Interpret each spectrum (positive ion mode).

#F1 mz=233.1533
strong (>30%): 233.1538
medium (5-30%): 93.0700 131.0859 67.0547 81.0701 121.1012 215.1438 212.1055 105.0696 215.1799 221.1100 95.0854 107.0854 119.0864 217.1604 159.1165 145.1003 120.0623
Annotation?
The ion is C15H21O2+. Estimated probability 1.00. Retention time: 347 s.
Assigned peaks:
  m/z 67.0547 C5H7+
  m/z 81.0701 C6H9+
  m/z 93.0700 C7H9+
  m/z 95.0854 C7H11+
  m/z 105.0696 C8H9+
  m/z 107.0854 C8H11+
  m/z 121.1012 C9H13+
  m/z 131.0859 C10H11+
  m/z 145.1003 C11H13+ (C4H8O2 lost)
  m/z 159.1165 C12H15+ (C3H6O2 lost)
  m/z 215.1438 C15H19O+ (H2O lost)
  m/z 233.1538 precursor

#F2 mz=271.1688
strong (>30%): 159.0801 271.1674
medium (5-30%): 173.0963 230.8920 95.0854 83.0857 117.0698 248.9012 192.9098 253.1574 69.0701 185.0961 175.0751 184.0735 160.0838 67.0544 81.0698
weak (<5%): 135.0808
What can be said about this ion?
The ion is C18H23O2+. Estimated probability 0.99. Retention time: 347 s.
Assigned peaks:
  m/z 67.0544 C5H7+
  m/z 69.0701 C5H9+
  m/z 81.0698 C6H9+
  m/z 83.0857 C6H11+
  m/z 95.0854 C7H11+
  m/z 117.0698 C9H9+
  m/z 135.0808 C9H11O+
  m/z 159.0801 C11H11O+
  m/z 173.0963 C12H13O+ (C6H10O lost)
  m/z 175.0751 C11H11O2+ (C7H12 lost)
  m/z 185.0961 C13H13O+ (C5H10O lost)
  m/z 253.1574 C18H21O+ (H2O lost)
  m/z 271.1674 precursor

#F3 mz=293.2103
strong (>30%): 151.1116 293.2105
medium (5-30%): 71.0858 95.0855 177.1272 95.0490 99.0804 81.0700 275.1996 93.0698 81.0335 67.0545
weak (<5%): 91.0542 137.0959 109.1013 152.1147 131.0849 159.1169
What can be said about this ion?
The ion is C18H29O3+. Estimated probability 1.00. Retention time: 347 s.
Assigned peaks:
  m/z 67.0545 C5H7+
  m/z 71.0858 C5H11+
  m/z 81.0335 C5H5O+
  m/z 81.0700 C6H9+
  m/z 91.0542 C7H7+
  m/z 93.0698 C7H9+
  m/z 95.0490 C6H7O+
  m/z 95.0855 C7H11+
  m/z 99.0804 C6H11O+
  m/z 109.1013 C8H13+
  m/z 137.0959 C9H13O+
  m/z 151.1116 C10H15O+
  m/z 177.1272 C12H17O+
  m/z 275.1996 C18H27O2+ (H2O lost)
  m/z 293.2105 precursor

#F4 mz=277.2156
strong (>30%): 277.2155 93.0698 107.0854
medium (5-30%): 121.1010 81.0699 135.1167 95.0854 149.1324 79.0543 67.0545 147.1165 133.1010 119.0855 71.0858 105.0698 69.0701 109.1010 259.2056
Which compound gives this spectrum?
The ion is C18H29O2+. Estimated probability 1.00. Retention time: 349 s.
Assigned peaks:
  m/z 67.0545 C5H7+
  m/z 69.0701 C5H9+
  m/z 71.0858 C5H11+
  m/z 79.0543 C6H7+
  m/z 81.0699 C6H9+
  m/z 93.0698 C7H9+
  m/z 95.0854 C7H11+
  m/z 105.0698 C8H9+
  m/z 107.0854 C8H11+
  m/z 109.1010 C8H13+
  m/z 119.0855 C9H11+
  m/z 121.1010 C9H13+
  m/z 133.1010 C10H13+
  m/z 135.1167 C10H15+
  m/z 147.1165 C11H15+
  m/z 149.1324 C11H17+
  m/z 259.2056 C18H27O+ (H2O lost)
  m/z 277.2155 precursor

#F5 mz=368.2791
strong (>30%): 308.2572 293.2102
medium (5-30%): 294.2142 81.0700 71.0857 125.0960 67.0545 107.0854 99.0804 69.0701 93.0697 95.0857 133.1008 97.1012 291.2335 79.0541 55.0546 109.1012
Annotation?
The ion is C21H38NO4+. Estimated probability 0.98. Retention time: 350 s.
Assigned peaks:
  m/z 55.0546 C4H7+
  m/z 67.0545 C5H7+
  m/z 69.0701 C5H9+
  m/z 71.0857 C5H11+
  m/z 79.0541 C6H7+
  m/z 81.0700 C6H9+
  m/z 93.0697 C7H9+
  m/z 95.0857 C7H11+
  m/z 97.1012 C7H13+
  m/z 99.0804 C6H11O+
  m/z 107.0854 C8H11+
  m/z 109.1012 C8H13+
  m/z 125.0960 C8H13O+
  m/z 133.1008 C10H13+
  m/z 293.2102 C18H29O3+ (C3H9NO lost)
  m/z 308.2572 C19H34NO2+ (C2H4O2 lost)

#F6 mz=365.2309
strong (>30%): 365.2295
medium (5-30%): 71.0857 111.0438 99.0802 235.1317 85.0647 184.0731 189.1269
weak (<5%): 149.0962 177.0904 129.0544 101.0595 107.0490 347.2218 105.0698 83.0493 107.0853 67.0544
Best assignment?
Not annotated. Retention time: 350 s.

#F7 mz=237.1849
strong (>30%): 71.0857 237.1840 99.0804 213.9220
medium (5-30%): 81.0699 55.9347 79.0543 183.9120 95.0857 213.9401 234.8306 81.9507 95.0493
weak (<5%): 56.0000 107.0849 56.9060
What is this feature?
The ion is C15H25O2+. Estimated probability 0.97. Retention time: 350 s.
Assigned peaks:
  m/z 71.0857 C5H11+
  m/z 79.0543 C6H7+
  m/z 81.0699 C6H9+
  m/z 95.0493 C6H7O+
  m/z 95.0857 C7H11+
  m/z 99.0804 C6H11O+
  m/z 107.0849 C8H11+
  m/z 237.1840 precursor

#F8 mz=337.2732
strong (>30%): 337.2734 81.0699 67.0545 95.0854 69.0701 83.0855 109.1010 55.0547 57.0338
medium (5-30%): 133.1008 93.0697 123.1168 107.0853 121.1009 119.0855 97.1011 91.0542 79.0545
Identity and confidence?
The ion is C21H37O3+. Estimated probability 1.00. Retention time: 352 s.
Assigned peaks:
  m/z 55.0547 C4H7+
  m/z 57.0338 C3H5O+
  m/z 67.0545 C5H7+
  m/z 69.0701 C5H9+
  m/z 79.0545 C6H7+
  m/z 81.0699 C6H9+
  m/z 83.0855 C6H11+
  m/z 91.0542 C7H7+
  m/z 93.0697 C7H9+
  m/z 95.0854 C7H11+
  m/z 97.1011 C7H13+
  m/z 107.0853 C8H11+
  m/z 109.1010 C8H13+
  m/z 119.0855 C9H11+
  m/z 121.1009 C9H13+
  m/z 123.1168 C9H15+
  m/z 133.1008 C10H13+
  m/z 337.2734 precursor

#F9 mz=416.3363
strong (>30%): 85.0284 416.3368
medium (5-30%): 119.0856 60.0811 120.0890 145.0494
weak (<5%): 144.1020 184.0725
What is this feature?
Fragments are those of a acylcarnitine. Mass fits CAR 16:0;O, C23H45NO5, as [M+H]+. Retention time: 352 s.
Assigned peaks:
  m/z 60.0811 C3H10N+
  m/z 85.0284 C4H5O2+
  m/z 119.0856 C9H11+
  m/z 144.1020 C7H14NO2+
  m/z 145.0494 C6H9O4+
  m/z 416.3368 precursor

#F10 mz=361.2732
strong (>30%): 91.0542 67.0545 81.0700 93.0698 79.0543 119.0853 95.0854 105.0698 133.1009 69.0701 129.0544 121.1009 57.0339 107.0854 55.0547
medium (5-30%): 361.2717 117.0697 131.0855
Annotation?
The ion is C23H37O3+. Estimated probability 1.00. Retention time: 353 s.
Assigned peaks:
  m/z 55.0547 C4H7+
  m/z 57.0339 C3H5O+
  m/z 67.0545 C5H7+
  m/z 69.0701 C5H9+
  m/z 79.0543 C6H7+
  m/z 81.0700 C6H9+
  m/z 91.0542 C7H7+
  m/z 93.0698 C7H9+
  m/z 95.0854 C7H11+
  m/z 105.0698 C8H9+
  m/z 107.0854 C8H11+
  m/z 117.0697 C9H9+
  m/z 119.0853 C9H11+
  m/z 121.1009 C9H13+
  m/z 129.0544 C6H9O3+
  m/z 131.0855 C10H11+
  m/z 133.1009 C10H13+
  m/z 361.2717 precursor

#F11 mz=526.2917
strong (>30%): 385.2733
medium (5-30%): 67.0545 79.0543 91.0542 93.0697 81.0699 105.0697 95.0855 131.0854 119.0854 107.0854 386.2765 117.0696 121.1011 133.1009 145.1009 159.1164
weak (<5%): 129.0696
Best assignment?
[M+H]+ of LPE 22:6, C27H44NO7P (rule-based lipid annotation). Retention time: 354 s.
Assigned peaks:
  m/z 67.0545 C5H7+
  m/z 79.0543 C6H7+
  m/z 81.0699 C6H9+
  m/z 91.0542 C7H7+
  m/z 93.0697 C7H9+
  m/z 95.0855 C7H11+
  m/z 105.0697 C8H9+
  m/z 107.0854 C8H11+
  m/z 117.0696 C9H9+
  m/z 119.0854 C9H11+
  m/z 121.1011 C9H13+
  m/z 129.0696 C10H9+
  m/z 131.0854 C10H11+
  m/z 133.1009 C10H13+
  m/z 145.1009 C11H13+
  m/z 159.1164 C12H15+
  m/z 385.2733 C25H37O3+

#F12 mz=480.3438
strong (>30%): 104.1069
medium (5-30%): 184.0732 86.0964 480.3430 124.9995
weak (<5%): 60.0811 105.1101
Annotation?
The ion is C24H51NO6P+. Estimated probability 1.00. Retention time: 355 s.
Assigned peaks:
  m/z 60.0811 C3H10N+
  m/z 86.0964 C5H12N+
  m/z 104.1069 C5H14NO+
  m/z 124.9995 C2H6O4P+
  m/z 184.0732 C5H15NO4P+
  m/z 480.3430 precursor

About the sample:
Source: Mus musculus
Instrument: Q Exactive
This injection: sex: female; material: kidney; extract: methanol-water (1:1); method: C18 reverse phase, positive ESI, Q Exactive
Dataset: ABX 3D Mouse Plates 17-21
Keywords: Antibiotics, mouse models
MassIVE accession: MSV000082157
